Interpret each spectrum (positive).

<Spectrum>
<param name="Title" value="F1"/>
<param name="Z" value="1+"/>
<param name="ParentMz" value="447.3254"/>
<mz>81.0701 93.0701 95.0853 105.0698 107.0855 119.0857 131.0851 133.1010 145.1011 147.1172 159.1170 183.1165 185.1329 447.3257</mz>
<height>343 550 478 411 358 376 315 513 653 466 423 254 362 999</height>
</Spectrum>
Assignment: Formula only (level 4): ion C31H43O2+; adduct uncertain. It comes off at 5.4 min.
Peak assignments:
- m/z 447.3257 C31H43O2+ precursor
- m/z 185.1329 C14H17+
- m/z 183.1165 C14H15+
- m/z 159.1170 C12H15+
- m/z 147.1172 C11H15+
- m/z 145.1011 C11H13+
- m/z 133.1010 C10H13+
- m/z 131.0851 C10H11+
- m/z 119.0857 C9H11+
- m/z 107.0855 C8H11+
- m/z 105.0698 C8H9+
- m/z 95.0853 C7H11+
- m/z 93.0701 C7H9+
- m/z 81.0701 C6H9+

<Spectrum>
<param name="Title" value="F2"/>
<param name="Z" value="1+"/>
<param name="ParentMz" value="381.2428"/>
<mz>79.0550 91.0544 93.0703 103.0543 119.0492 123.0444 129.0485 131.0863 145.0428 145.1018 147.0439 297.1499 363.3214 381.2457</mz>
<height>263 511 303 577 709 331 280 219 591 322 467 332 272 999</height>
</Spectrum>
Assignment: Composition C25H33O3+; not identified further. It comes off at 5.4 min.
Peak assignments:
- m/z 381.2457 C25H33O3+ precursor
- m/z 147.0439 C9H7O2+
- m/z 145.1018 C11H13+
- m/z 131.0863 C10H11+
- m/z 123.0444 C7H7O2+
- m/z 119.0492 C8H7O+
- m/z 103.0543 C8H7+
- m/z 93.0703 C7H9+
- m/z 91.0544 C7H7+
- m/z 79.0550 C6H7+

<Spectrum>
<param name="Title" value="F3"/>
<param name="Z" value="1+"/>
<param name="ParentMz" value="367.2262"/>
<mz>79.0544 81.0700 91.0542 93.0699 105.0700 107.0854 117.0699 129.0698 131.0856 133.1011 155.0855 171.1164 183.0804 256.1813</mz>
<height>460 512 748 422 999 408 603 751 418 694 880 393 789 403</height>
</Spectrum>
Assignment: Composition C24H31O3+; not identified further. It comes off at 5.4 min.
Peak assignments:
- m/z 256.1813 C18H24O+•
- m/z 183.0804 C13H11O+ (loss of C11H20O2)
- m/z 171.1164 C13H15+ (loss of C11H16O3)
- m/z 155.0855 C12H11+
- m/z 133.1011 C10H13+
- m/z 131.0856 C10H11+
- m/z 129.0698 C10H9+
- m/z 117.0699 C9H9+
- m/z 107.0854 C8H11+
- m/z 105.0700 C8H9+
- m/z 93.0699 C7H9+
- m/z 91.0542 C7H7+
- m/z 81.0700 C6H9+
- m/z 79.0544 C6H7+

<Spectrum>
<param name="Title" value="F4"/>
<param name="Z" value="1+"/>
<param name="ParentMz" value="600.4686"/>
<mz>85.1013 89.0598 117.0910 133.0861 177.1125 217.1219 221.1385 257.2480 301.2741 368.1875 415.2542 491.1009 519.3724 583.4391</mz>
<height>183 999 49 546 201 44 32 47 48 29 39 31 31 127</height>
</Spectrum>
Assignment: Tentative: Polidocanol (C30H62O10, [M+NH4]+), CCCCCCCCCCCCOCCOCCOCCOCCOCCOCCOCCOCCOCCO, or a close isomer. The spectrum does not place double bonds or branches. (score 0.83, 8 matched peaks). It comes off at 5.4 min.
Peak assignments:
- m/z 301.2741 C18H37O3+
- m/z 257.2480 C16H33O2+
- m/z 177.1125 C8H17O4+
- m/z 133.0861 C6H13O3+
- m/z 117.0910 C6H13O2+
- m/z 89.0598 C4H9O2+
- m/z 85.1013 C6H13+

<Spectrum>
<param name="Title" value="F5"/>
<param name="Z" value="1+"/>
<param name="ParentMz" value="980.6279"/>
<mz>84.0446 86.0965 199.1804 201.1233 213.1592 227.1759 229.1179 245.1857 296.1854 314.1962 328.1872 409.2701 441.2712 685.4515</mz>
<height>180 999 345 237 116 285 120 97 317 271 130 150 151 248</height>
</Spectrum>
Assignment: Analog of Surfactin B (CC(C)CCCCCCCCC1CC(=O)NC(CCC(=O)O)C(=O)NC(CC(C)C)C(=O)NC(CC(C)C)C(=O)NC(C(C)C)C(=O)NC(CC(=O)O)C(=O)NC(CC(C)C)C(=O)NC(CC(C)C)C(=O)O1); mass difference -42.0470, -C3H6. That gives C49H85N7O13 ([M+H]+). Most simply C3H6 fewer (shorter chain), position undetermined. Treat the relationship as a lead only. It comes off at 5.4 min.
Peak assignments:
- m/z 441.2712 C21H37N4O6+
- m/z 314.1962 C16H28NO5+
- m/z 296.1854 C16H26NO4+
- m/z 245.1857 C12H25N2O3+
- m/z 229.1179 C10H17N2O4+
- m/z 227.1759 C12H23N2O2+
- m/z 213.1592 C11H21N2O2+
- m/z 201.1233 C9H17N2O3+
- m/z 199.1804 C11H23N2O+
- m/z 86.0965 C5H12N+
- m/z 84.0446 C4H6NO+

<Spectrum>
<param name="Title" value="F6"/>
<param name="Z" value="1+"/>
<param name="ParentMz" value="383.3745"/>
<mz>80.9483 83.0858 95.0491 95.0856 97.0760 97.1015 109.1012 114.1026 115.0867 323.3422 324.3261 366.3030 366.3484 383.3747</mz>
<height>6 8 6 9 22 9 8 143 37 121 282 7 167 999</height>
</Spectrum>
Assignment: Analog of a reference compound (CCCCCCCCCCCCCCCC(=O)NCCCCN=C(N)N); mass difference +14.0157, +CH2. Ion C22H47N4O+, neutral C22H46N4O. Most simply one more CH2 (methylated form or homolog), position undetermined. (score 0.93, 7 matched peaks). It comes off at 5.5 min.
Peak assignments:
- m/z 383.3747 C22H47N4O+ precursor
- m/z 366.3484 C22H44N3O+ (loss of NH3)
- m/z 324.3261 C21H42NO+ (loss of CH5N3)
- m/z 323.3422 C21H43N2+ (loss of CH4N2O)
- m/z 115.0867 C5H11N2O+
- m/z 114.1026 C5H12N3+
- m/z 109.1012 C8H13+
- m/z 97.0760 C5H9N2+
- m/z 95.0856 C7H11+

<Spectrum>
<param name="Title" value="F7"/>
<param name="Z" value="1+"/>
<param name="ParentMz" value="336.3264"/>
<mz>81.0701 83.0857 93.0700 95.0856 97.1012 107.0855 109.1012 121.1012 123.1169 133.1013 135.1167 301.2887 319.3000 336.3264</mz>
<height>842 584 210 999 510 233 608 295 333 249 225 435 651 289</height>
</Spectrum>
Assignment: Ion C22H42NO+, likely [M+H]+ of C22H41NO; structure open. It comes off at 5.5 min.
Peak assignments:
- m/z 336.3264 C22H42NO+ precursor
- m/z 319.3000 C22H39O+ (loss of NH3)
- m/z 301.2887 C22H37+ (loss of H2O + NH3)
- m/z 135.1167 C10H15+
- m/z 133.1013 C10H13+
- m/z 123.1169 C9H15+
- m/z 121.1012 C9H13+
- m/z 109.1012 C8H13+
- m/z 107.0855 C8H11+
- m/z 97.1012 C7H13+
- m/z 95.0856 C7H11+
- m/z 93.0700 C7H9+
- m/z 83.0857 C6H11+
- m/z 81.0701 C6H9+

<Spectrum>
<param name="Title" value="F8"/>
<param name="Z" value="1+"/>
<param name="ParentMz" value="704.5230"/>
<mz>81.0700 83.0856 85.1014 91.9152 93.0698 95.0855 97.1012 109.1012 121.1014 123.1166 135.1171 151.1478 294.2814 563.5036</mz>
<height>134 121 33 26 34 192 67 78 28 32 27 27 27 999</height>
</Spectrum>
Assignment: Level 3: PE 33:1 | C38H74NO8P | [M+H]+. It comes off at 5.5 min.
Peak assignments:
- m/z 563.5036 C36H67O4+ (loss of C2H8NO4P)
- m/z 109.1012 C8H13+
- m/z 97.1012 C7H13+
- m/z 95.0855 C7H11+
- m/z 83.0856 C6H11+
- m/z 81.0700 C6H9+

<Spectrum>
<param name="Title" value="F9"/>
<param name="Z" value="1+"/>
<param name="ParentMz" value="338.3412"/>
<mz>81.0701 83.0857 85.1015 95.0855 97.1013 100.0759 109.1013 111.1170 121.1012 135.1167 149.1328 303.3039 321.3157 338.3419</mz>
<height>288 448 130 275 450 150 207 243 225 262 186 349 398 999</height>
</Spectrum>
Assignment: Ion C22H44NO+, likely [M+H]+ of C22H43NO; structure open. Likely class: Fatty Acyls. It comes off at 5.6 min.
Peak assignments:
- m/z 338.3419 C22H44NO+ precursor
- m/z 321.3157 C22H41O+ (loss of NH3)
- m/z 303.3039 C22H39+ (loss of H2O + NH3)
- m/z 149.1328 C11H17+ (loss of C11H27NO)
- m/z 135.1167 C10H15+
- m/z 121.1012 C9H13+
- m/z 111.1170 C8H15+
- m/z 109.1013 C8H13+
- m/z 100.0759 C5H10NO+
- m/z 97.1013 C7H13+
- m/z 95.0855 C7H11+
- m/z 85.1015 C6H13+
- m/z 83.0857 C6H11+
- m/z 81.0701 C6H9+

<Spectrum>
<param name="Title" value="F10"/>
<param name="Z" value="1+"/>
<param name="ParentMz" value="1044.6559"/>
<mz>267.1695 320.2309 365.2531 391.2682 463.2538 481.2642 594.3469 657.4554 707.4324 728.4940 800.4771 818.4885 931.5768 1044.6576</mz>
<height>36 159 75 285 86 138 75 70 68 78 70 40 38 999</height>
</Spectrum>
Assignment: [M+Na]+, C52H91N7O13, CC(C)CCCCCCCCC1CC(=O)NC(CCC(=O)O)C(=O)NC(CC(C)C)C(=O)NC(CC(C)C)C(=O)NC(C(C)C)C(=O)NC(CC(=O)O)C(=O)NC(CC(C)C)C(=O)NC(CC(C)C)C(=O)O1, Surfactin B [level 2] Branching and double-bond position are not determined by this spectrum. It comes off at 5.7 min.
Peak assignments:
- m/z 1044.6576 C52H91N7NaO13+ precursor
- m/z 320.2309 C16H31N3NaO2+

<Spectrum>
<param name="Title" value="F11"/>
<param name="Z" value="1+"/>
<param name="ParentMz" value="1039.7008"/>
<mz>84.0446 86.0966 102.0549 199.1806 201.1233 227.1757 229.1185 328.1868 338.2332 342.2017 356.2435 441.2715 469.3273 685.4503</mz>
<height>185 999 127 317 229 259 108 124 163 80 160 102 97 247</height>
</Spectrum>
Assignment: Surfactin B, CC(C)CCCCCCCCC1CC(=O)NC(CCC(=O)O)C(=O)NC(CC(C)C)C(=O)NC(CC(C)C)C(=O)NC(C(C)C)C(=O)NC(CC(=O)O)C(=O)NC(CC(C)C)C(=O)NC(CC(C)C)C(=O)O1 or a close isomer (C52H91N7O13, [M+NH4]+). Likely class: Peptidomimetics. It comes off at 5.7 min.
Possible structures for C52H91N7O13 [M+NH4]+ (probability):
- Surfactin B, CC(C)CCCCCCCCC1CC(=O)NC(CCC(=O)O)C(=O)NC(CC(C)C)C(=O)NC(CC(C)C)C(=O)NC(C(C)C)C(=O)NC(CC(=O)O)C(=O)NC(CC(C)C)C(=O)NC(CC(C)C)C(=O)O1 (17%)
- Surfactin, CCCCCCCCCCCC1CC(=O)NC(CCC(=O)O)C(=O)NC(CC(C)C)C(=O)NC(CC(C)C)C(=O)NC(C(C)C)C(=O)NC(CC(=O)O)C(=O)NC(CC(C)C)C(=O)NC(CC(C)C)C(=O)O1 (9%)
- CCC(C)C1NC(=O)C(CC(C)C)NC(=O)C(CC(=O)O)NC(=O)C(C(C)C)NC(=O)C(CC(C)C)NC(=O)C(CC(C)C)NC(=O)C(CCC(=O)O)NC(=O)CC(CCCCCCCCC(C)C)OC1=O (6%)
- CCC(C)CCCCCCCC1CC(=O)NC(CCC(=O)O)C(=O)NC(CC(C)C)C(=O)NC(CC(C)C)C(=O)NC(C(C)C)C(=O)NC(CC(=O)O)C(=O)NC(CC(C)C)C(=O)NC(CC(C)C)C(=O)O1 (4%)
- not listed (64%)
Peak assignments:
- m/z 342.2017 C16H28N3O5+
- m/z 328.1868 C15H26N3O5+
- m/z 229.1185 C10H17N2O4+
- m/z 227.1757 C12H23N2O2+
- m/z 201.1233 C9H17N2O3+
- m/z 199.1806 C11H23N2O+
- m/z 102.0549 C4H8NO2+
- m/z 86.0966 C5H12N+
- m/z 84.0446 C4H6NO+

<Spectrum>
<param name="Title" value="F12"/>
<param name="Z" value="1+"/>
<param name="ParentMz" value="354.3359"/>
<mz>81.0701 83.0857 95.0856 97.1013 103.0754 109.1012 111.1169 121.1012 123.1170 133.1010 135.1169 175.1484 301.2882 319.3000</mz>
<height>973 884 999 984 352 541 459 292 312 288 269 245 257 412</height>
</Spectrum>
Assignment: Composition C22H44NO2+; not identified further. It comes off at 5.7 min.
Peak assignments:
- m/z 319.3000 C22H39O+ (loss of H2O + NH3)
- m/z 301.2882 C22H37+ (loss of 2 H2O + NH3)
- m/z 175.1484 C13H19+ (loss of C9H25NO2)
- m/z 135.1169 C10H15+
- m/z 133.1010 C10H13+
- m/z 123.1170 C9H15+
- m/z 121.1012 C9H13+
- m/z 111.1169 C8H15+
- m/z 109.1012 C8H13+
- m/z 103.0754 C5H11O2+
- m/z 97.1013 C7H13+
- m/z 95.0856 C7H11+
- m/z 83.0857 C6H11+
- m/z 81.0701 C6H9+

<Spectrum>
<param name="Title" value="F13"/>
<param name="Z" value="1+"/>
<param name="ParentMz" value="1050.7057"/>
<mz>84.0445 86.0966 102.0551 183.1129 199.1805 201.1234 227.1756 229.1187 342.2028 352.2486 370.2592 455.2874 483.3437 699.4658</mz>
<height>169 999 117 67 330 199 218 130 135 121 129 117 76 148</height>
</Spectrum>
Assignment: Ion C54H96N7O13+, likely [M+H]+ of C54H95N7O13; structure open. Likely class: Peptidomimetics. It comes off at 5.8 min.
Possible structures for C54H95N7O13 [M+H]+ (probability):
- CC(C)CCCCCCCCCC1CC(=O)NC(CCC(=O)O)C(=O)NC(CC(C)C)C(=O)NC(CC(C)C)C(=O)NC(CC(C)C)C(=O)NC(CC(=O)O)C(=O)NC(CC(C)C)C(=O)NC(CC(C)C)C(=O)O1 (in silico) (19%)
- [Ile4,7]Surfactin, CCCCCCCCCCCCC1CC(=O)NC(CCC(=O)O)C(=O)NC(CC(C)C)C(=O)NC(CC(C)C)C(=O)NC(C(C)CC)C(=O)NC(CC(=O)O)C(=O)NC(CC(C)C)C(=O)NC(C(C)CC)C(=O)O1 (3%)
- not listed (78%)
Peak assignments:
- m/z 455.2874 C22H39N4O6+
- m/z 229.1187 C10H17N2O4+
- m/z 227.1756 C12H23N2O2+
- m/z 201.1234 C9H17N2O3+
- m/z 199.1805 C11H23N2O+
- m/z 183.1129 C9H15N2O2+
- m/z 102.0551 C4H8NO2+
- m/z 86.0966 C5H12N+
- m/z 84.0445 C4H6NO+

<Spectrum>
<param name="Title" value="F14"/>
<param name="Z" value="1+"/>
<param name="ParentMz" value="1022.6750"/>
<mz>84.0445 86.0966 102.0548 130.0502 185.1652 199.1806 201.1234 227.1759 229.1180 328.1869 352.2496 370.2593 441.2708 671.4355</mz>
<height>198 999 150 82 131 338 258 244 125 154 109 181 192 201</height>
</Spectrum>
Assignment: Ion C52H92N7O13+, likely [M+H]+ of C52H91N7O13; structure open. It comes off at 5.8 min.
Possible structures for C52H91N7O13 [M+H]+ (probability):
- CC(C)CCCCCCCCCC1CC(=O)NC(CCC(=O)O)C(=O)NC(CC(C)C)C(=O)NC(CC(C)C)C(=O)NC(C(C)C)C(=O)NC(CC(=O)O)C(=O)NC(CC(C)C)C(=O)NC(C(C)C)C(=O)O1 (44%)
- CCC(C)CCCCCCCCC1CC(=O)NC(CCC(=O)O)C(=O)NC(CC(C)C)C(=O)NC(CC(C)C)C(=O)NC(C(C)C)C(=O)NC(CC(=O)O)C(=O)NC(CC(C)C)C(=O)NC(C(C)C)C(=O)O1 (12%)
- CCCCCCCCCCCCCC1OC(=O)C(CC(C)C)NC(=O)C(CC(C)C)NC(=O)C(CC(=O)O)NC(=O)C(C(C)C)NC(=O)C(CC(C)C)NC(=O)C(C(C)C)NC(=O)C(CCC(=O)O)NC1=O (4%)
- not listed (40%)
Peak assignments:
- m/z 328.1869 C15H26N3O5+
- m/z 229.1180 C10H17N2O4+
- m/z 227.1759 C12H23N2O2+
- m/z 201.1234 C9H17N2O3+
- m/z 199.1806 C11H23N2O+
- m/z 185.1652 C10H21N2O+
- m/z 130.0502 C5H8NO3+
- m/z 102.0548 C4H8NO2+
- m/z 86.0966 C5H12N+
- m/z 84.0445 C4H6NO+

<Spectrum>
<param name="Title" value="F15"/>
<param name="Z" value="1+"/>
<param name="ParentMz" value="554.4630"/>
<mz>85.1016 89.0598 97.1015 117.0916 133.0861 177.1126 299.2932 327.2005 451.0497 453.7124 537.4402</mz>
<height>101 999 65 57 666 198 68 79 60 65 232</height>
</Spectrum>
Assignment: Ion C29H64NO8+, likely [M+NH4]+ of C29H60O8; structure open. Likely class: Organooxygen compounds. It comes off at 5.8 min.
Possible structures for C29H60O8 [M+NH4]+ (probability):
- CCCCCCCCCCCCCCCOCCOCCOCCOCCOCCOCCOCCO (48%)
- not listed (52%)
Peak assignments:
- m/z 327.2005 C14H31O8+
- m/z 117.0916 C6H13O2+
- m/z 97.1015 C7H13+
- m/z 85.1016 C6H13+

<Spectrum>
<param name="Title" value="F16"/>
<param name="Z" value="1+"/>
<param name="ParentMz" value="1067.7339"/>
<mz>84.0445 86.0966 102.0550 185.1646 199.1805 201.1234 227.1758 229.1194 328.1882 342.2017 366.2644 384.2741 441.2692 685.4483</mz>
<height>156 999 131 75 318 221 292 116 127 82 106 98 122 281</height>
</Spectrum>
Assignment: Surfactin D, CC(C)CCCCCCCCCCC1CC(=O)NC(CCC(=O)O)C(=O)NC(CC(C)C)C(=O)NC(CC(C)C)C(=O)NC(C(C)C)C(=O)NC(CC(=O)O)C(=O)NC(CC(C)C)C(=O)NC(CC(C)C)C(=O)O1 or a close isomer (C54H95N7O13, [M+NH4]+). Likely class: Peptidomimetics. It comes off at 5.8 min.
Possible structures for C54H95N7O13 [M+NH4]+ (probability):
- Surfactin D, CC(C)CCCCCCCCCCC1CC(=O)NC(CCC(=O)O)C(=O)NC(CC(C)C)C(=O)NC(CC(C)C)C(=O)NC(C(C)C)C(=O)NC(CC(=O)O)C(=O)NC(CC(C)C)C(=O)NC(CC(C)C)C(=O)O1 (14%)
- CCCCCCCCCCCCCC1CC(=O)NC(CCC(=O)O)C(=O)NC(CC(C)C)C(=O)NC(CC(C)C)C(=O)NC(C(C)C)C(=O)NC(CC(=O)O)C(=O)NC(CC(C)C)C(=O)NC(CC(C)C)C(=O)O1 (in silico) (4%)
- not listed (82%)
Peak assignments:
- m/z 441.2692 C20H41O10+
- m/z 384.2741 C21H38NO5+
- m/z 342.2017 C16H28N3O5+
- m/z 328.1882 C16H22N7O+
- m/z 229.1194 C11H13N6+
- m/z 227.1758 C12H23N2O2+
- m/z 201.1234 C9H17N2O3+
- m/z 199.1805 C11H23N2O+
- m/z 185.1646 C10H21N2O+
- m/z 102.0550 C4H8NO2+
- m/z 86.0966 C5H12N+
- m/z 84.0445 C4H6NO+

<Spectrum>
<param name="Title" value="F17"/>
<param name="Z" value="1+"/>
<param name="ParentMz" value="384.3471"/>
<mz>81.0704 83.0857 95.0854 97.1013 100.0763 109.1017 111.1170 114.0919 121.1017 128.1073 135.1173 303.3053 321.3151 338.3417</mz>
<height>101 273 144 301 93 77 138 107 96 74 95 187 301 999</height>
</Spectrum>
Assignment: Ion C23H46NO3+, likely [M+H]+ of C23H45NO3; structure open. It comes off at 5.8 min.
Possible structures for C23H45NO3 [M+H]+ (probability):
- 23-amino-23-oxotricosanoic acid, NC(=O)CCCCCCCCCCCCCCCCCCCCCC(=O)O (14%)
- not listed (86%)
Peak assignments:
- m/z 338.3417 C22H44NO+ (loss of CH2O2)
- m/z 321.3151 C22H41O+ (loss of CH5NO2)
- m/z 303.3053 C22H39+ (loss of CH7NO3)
- m/z 135.1173 C10H15+
- m/z 128.1073 C7H14NO+
- m/z 121.1017 C9H13+
- m/z 114.0919 C6H12NO+
- m/z 111.1170 C8H15+
- m/z 109.1017 C8H13+
- m/z 100.0763 C5H10NO+
- m/z 97.1013 C7H13+
- m/z 95.0854 C7H11+
- m/z 83.0857 C6H11+
- m/z 81.0704 C6H9+

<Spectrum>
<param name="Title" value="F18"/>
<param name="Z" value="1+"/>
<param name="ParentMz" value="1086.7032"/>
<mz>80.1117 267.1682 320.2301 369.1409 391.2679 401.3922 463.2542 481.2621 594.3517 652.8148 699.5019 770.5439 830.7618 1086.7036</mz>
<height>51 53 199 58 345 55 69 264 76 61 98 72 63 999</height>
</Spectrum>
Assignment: Ion C55H97N7NaO13+, likely [M+Na]+ of C55H97N7O13; structure open. It comes off at 5.9 min.
Peak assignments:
- m/z 1086.7036 C55H97N7NaO13+ precursor
- m/z 369.1409 C15H21N4O7+
- m/z 267.1682 C12H24N2NaO3+

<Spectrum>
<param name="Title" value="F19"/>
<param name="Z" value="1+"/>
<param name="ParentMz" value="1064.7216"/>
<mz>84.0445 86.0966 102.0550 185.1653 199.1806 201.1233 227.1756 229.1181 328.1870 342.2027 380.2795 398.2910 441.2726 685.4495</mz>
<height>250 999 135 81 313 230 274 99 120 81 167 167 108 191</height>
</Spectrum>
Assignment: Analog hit: Surfactin B | CC(C)CCCCCCCCC1CC(=O)NC(CCC(=O)O)C(=O)NC(CC(C)C)C(=O)NC(CC(C)C)C(=O)NC(C(C)C)C(=O)NC(CC(=O)O)C(=O)NC(CC(C)C)C(=O)NC(CC(C)C)C(=O)O1 | [M+H]+ | delta +42.0470 | +C3H6. That gives C55H97N7O13 ([M+H]+). Suggests C3H6 more (longer chain). It comes off at 5.9 min.
Peak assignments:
- m/z 380.2795 C22H38NO4+
- m/z 328.1870 C15H26N3O5+
- m/z 229.1181 C10H17N2O4+
- m/z 227.1756 C12H23N2O2+
- m/z 201.1233 C9H17N2O3+
- m/z 199.1806 C11H23N2O+
- m/z 185.1653 C10H21N2O+
- m/z 102.0550 C4H8NO2+
- m/z 86.0966 C5H12N+
- m/z 84.0445 C4H6NO+

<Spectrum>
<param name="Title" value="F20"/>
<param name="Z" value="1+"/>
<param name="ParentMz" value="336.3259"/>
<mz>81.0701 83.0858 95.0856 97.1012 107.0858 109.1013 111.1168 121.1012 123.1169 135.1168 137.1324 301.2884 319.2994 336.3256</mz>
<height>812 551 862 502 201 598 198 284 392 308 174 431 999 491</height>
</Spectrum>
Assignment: Ion C22H42NO+, likely [M+H]+ of C22H41NO; structure open. It comes off at 5.9 min.
Peak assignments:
- m/z 336.3256 C22H42NO+ precursor
- m/z 319.2994 C22H39O+ (loss of NH3)
- m/z 301.2884 C22H37+ (loss of H2O + NH3)
- m/z 137.1324 C10H17+ (loss of C12H25NO)
- m/z 135.1168 C10H15+
- m/z 123.1169 C9H15+
- m/z 121.1012 C9H13+
- m/z 111.1168 C8H15+
- m/z 109.1013 C8H13+
- m/z 107.0858 C8H11+
- m/z 97.1012 C7H13+
- m/z 95.0856 C7H11+
- m/z 83.0858 C6H11+
- m/z 81.0701 C6H9+

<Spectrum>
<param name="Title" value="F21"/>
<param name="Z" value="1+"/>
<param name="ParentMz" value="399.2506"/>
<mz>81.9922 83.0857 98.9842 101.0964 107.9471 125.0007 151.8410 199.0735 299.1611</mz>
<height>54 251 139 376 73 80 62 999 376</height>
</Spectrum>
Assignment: C18H39O7P, [M+H]+: Tri(butoxyethyl)phosphate or an isomer (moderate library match). CCCCOCCOP(=O)(OCCOCCCC)OCCOCCCC. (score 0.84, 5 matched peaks). It comes off at 5.9 min.
Peak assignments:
- m/z 299.1611 C12H28O6P+ (loss of C6H12O)
- m/z 199.0735 C6H16O5P+
- m/z 125.0007 C2H6O4P+
- m/z 101.0964 C6H13O+
- m/z 98.9842 H4O4P+
- m/z 83.0857 C6H11+

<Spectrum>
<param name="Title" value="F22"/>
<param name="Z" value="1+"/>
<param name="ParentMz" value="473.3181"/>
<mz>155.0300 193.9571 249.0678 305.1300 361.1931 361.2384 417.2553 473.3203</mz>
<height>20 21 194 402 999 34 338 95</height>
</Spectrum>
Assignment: Ion C29H46O3P+, likely [M+H]+ of C29H45O3P; structure open. Likely class: Benzene and substituted derivatives. It comes off at 6.0 min.
Possible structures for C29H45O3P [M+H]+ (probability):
- CC(C)(C)c1ccc(OP(C)(=O)Oc2ccc(C(C)(C)C)cc2C(C)(C)C)c(C(C)(C)C)c1 (25%)
- bis(2,4-ditert-butylphenyl) methyl phosphite, COP(Oc1ccc(C(C)(C)C)cc1C(C)(C)C)Oc1ccc(C(C)(C)C)cc1C(C)(C)C (14%)
- Cc1cc(C(C)(C)C)c(OP(O)Oc2ccc(C(C)(C)C)cc2C(C)(C)C)c(C(C)(C)C)c1 (11%)
- not listed (50%)
Peak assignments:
- m/z 473.3203 C29H46O3P+ precursor
- m/z 417.2553 C25H38O3P+ (loss of C4H8)
- m/z 361.1931 C21H30O3P+ (loss of C8H16)
- m/z 305.1300 C17H22O3P+ (loss of C12H24)
- m/z 249.0678 C13H14O3P+

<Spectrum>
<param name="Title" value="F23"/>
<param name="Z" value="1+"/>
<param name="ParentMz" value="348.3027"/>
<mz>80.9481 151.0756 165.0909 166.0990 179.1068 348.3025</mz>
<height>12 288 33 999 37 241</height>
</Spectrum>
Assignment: No annotation. It comes off at 6.2 min.

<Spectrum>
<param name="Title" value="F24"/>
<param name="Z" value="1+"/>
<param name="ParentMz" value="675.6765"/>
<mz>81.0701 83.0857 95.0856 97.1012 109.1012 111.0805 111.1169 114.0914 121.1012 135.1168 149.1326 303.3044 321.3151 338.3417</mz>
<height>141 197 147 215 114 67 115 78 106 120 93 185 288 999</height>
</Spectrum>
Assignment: Composition C44H87N2O2+; not identified further. It comes off at 6.2 min.
Peak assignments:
- m/z 338.3417 C22H44NO+
- m/z 321.3151 C22H41O+
- m/z 303.3044 C22H39+
- m/z 149.1326 C11H17+
- m/z 135.1168 C10H15+
- m/z 121.1012 C9H13+
- m/z 114.0914 C6H12NO+
- m/z 111.1169 C8H15+
- m/z 111.0805 C7H11O+
- m/z 109.1012 C8H13+
- m/z 97.1012 C7H13+
- m/z 95.0856 C7H11+
- m/z 83.0857 C6H11+
- m/z 81.0701 C6H9+

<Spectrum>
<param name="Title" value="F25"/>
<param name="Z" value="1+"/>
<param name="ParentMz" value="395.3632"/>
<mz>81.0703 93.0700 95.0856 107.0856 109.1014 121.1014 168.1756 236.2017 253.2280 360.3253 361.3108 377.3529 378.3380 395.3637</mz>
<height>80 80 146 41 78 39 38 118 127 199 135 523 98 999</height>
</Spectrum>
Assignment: Composition C24H47N2O2+; not identified further. It comes off at 6.2 min.
Peak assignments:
- m/z 395.3637 C24H47N2O2+ precursor
- m/z 378.3380 C24H44NO2+ (loss of NH3)
- m/z 377.3529 C24H45N2O+ (loss of H2O)
- m/z 360.3253 C24H42NO+ (loss of H2O + NH3)
- m/z 253.2280 C15H29N2O+ (loss of C9H18O)
- m/z 236.2017 C15H26NO+ (loss of C9H21NO)
- m/z 168.1756 C11H22N+
- m/z 121.1014 C9H13+
- m/z 109.1014 C8H13+
- m/z 107.0856 C8H11+
- m/z 95.0856 C7H11+
- m/z 93.0700 C7H9+
- m/z 81.0703 C6H9+

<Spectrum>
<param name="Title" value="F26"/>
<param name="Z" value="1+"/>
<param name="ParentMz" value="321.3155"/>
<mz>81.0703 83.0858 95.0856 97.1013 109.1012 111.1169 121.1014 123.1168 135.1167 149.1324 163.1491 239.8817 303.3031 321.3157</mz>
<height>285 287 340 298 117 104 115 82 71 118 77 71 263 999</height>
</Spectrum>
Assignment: Composition C22H41O+; not identified further. May be an in-source fragment. May be an in-source fragment of F24. It comes off at 6.2 min.
Peak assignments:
- m/z 321.3157 C22H41O+ precursor
- m/z 163.1491 C12H19+ (loss of C10H22O)
- m/z 149.1324 C11H17+ (loss of C11H24O)
- m/z 135.1167 C10H15+ (loss of C12H26O)
- m/z 123.1168 C9H15+ (loss of C13H26O)
- m/z 121.1014 C9H13+
- m/z 111.1169 C8H15+
- m/z 109.1012 C8H13+
- m/z 97.1013 C7H13+
- m/z 95.0856 C7H11+
- m/z 83.0858 C6H11+
- m/z 81.0703 C6H9+

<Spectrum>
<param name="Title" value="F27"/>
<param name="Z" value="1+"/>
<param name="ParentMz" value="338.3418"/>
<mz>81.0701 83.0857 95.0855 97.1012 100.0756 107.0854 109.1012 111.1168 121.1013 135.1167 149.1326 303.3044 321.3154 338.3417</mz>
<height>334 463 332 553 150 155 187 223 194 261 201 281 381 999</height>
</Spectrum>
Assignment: Composition C22H44NO+; not identified further. May be an in-source fragment. It comes off at 6.2 min.
Peak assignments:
- m/z 338.3417 C22H44NO+ precursor
- m/z 321.3154 C22H41O+ (loss of NH3)
- m/z 303.3044 C22H39+ (loss of H2O + NH3)
- m/z 149.1326 C11H17+ (loss of C11H27NO)
- m/z 135.1167 C10H15+
- m/z 121.1013 C9H13+
- m/z 111.1168 C8H15+
- m/z 109.1012 C8H13+
- m/z 107.0854 C8H11+
- m/z 100.0756 C5H10NO+
- m/z 97.1012 C7H13+
- m/z 95.0855 C7H11+
- m/z 83.0857 C6H11+
- m/z 81.0701 C6H9+

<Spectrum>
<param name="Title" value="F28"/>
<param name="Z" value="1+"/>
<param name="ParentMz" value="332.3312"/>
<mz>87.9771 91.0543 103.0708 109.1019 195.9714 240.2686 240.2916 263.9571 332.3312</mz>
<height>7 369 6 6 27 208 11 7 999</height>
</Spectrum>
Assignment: Benzyl-dimethyl-tetradecylammonium, CCCCCCCCCCCCCC[N+](C)(C)Cc1ccccc1 or a close isomer (C23H42N, [M]+). It comes off at 6.5 min.
Possible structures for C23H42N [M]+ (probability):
- Benzyl-dimethyl-tetradecylammonium, CCCCCCCCCCCCCC[N+](C)(C)Cc1ccccc1 (99%)
- not listed (1%)
Peak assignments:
- m/z 332.3312 C23H42N+ precursor
- m/z 240.2686 C16H34N+ (loss of C7H8)
- m/z 91.0543 C7H7+

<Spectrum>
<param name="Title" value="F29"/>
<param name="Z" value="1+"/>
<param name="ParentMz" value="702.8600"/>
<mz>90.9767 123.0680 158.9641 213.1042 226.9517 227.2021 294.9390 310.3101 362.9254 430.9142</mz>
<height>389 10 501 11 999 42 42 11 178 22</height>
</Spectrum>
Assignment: No annotation. It comes off at 7.1 min.

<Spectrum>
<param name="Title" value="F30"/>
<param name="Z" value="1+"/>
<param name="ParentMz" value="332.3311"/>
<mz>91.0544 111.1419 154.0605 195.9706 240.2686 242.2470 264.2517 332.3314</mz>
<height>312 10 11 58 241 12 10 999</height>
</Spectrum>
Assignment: Benzyl-dimethyl-tetradecylammonium, CCCCCCCCCCCCCC[N+](C)(C)Cc1ccccc1 or a close isomer (C23H42N, [M]+). It comes off at 7.2 min.
Possible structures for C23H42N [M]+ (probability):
- Benzyl-dimethyl-tetradecylammonium, CCCCCCCCCCCCCC[N+](C)(C)Cc1ccccc1 (99%)
- not listed (1%)
Peak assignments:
- m/z 332.3314 C23H42N+ precursor
- m/z 240.2686 C16H34N+ (loss of C7H8)
- m/z 91.0544 C7H7+

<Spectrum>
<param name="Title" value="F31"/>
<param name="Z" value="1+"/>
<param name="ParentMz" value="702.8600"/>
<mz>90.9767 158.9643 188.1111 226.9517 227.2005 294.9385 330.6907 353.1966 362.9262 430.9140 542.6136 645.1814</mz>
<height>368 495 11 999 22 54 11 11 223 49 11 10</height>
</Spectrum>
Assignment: No confident match or formula. It comes off at 7.2 min.

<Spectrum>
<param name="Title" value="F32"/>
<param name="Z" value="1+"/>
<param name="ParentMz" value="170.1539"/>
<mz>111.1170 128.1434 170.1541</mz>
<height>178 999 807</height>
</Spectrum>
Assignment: Ion C10H20NO+, likely [M+H]+ of C10H19NO; structure open. It comes off at 7.6 min.
Peak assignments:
- m/z 170.1541 C10H20NO+ precursor
- m/z 128.1434 C8H18N+ (loss of C2H2O)
- m/z 111.1170 C8H15+ (loss of C2H5NO)

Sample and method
Sample origin: Bacillus
Instrument: Q Exactive
Sample: setting: 37 C incubation; strain: 6639; medium: M solid medium
Project: Bacillus 6639
Repository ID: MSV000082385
